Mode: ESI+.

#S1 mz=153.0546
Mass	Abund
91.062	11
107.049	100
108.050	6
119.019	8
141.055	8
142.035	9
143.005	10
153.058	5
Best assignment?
C8H9O3+; most likely C8H8O3 as [M+H]+. No structure assigned. (p = 0.99). tR 1.4 min.
Annotated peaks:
- 107.049 C7H7O+ (CH2O2 lost)
Ranked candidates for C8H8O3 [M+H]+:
- 2-Hydroxyphenylacetic acid, O=C(O)Cc1ccccc1O: 29%
- 4-hydroxyphenylacetic acid, O=C(O)Cc1ccc(O)cc1: 6%
- not listed: 65%

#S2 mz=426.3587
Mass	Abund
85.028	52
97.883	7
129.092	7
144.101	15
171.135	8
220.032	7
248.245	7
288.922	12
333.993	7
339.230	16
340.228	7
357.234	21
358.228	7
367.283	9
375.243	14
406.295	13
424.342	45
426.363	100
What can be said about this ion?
Fragments are those of a acylcarnitine. Mass fits CAR 18:1, C25H47NO4, as [M+H]+. tR 6.4 min.
Annotated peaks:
- 367.283 C22H39O4+ (C3H9N lost)
- 144.101 C7H14NO2+
- 129.092 C7H13O2+
- 85.028 C4H5O2+

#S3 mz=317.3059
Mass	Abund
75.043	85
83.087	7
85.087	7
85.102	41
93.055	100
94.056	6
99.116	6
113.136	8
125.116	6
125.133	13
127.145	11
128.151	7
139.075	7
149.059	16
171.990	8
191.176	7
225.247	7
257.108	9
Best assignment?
C19H41O3+; most likely C19H40O3 as [M+H]+. No structure assigned. (p = 0.91). tR 7.4 min.
Annotated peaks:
- 125.133 C9H17+
- 99.116 C7H15+
- 93.055 C3H9O3+
- 85.102 C6H13+
- 75.043 C3H7O2+

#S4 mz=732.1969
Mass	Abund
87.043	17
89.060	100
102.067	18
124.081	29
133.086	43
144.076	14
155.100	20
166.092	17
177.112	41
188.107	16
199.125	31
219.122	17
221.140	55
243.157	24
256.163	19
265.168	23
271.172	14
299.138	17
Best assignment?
Best formula C33H27F2N9O9 as [M+H]+; not identified further. tR 4.2 min.
Annotated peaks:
- 144.076 C5H10N3O2+
- 102.067 C3H8N3O+

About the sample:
Organism or sample type: Homo sapiens
Mass spectrometer: impact
Study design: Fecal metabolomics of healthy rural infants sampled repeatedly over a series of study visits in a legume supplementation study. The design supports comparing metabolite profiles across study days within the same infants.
Sample metadata: extract: ethanol-water (9:1); method: C18 reverse phase, ESI positive, Maxis Impact HD; time: day 2; material: feces; clinical group: healthy
Study: Malawi Legume Study
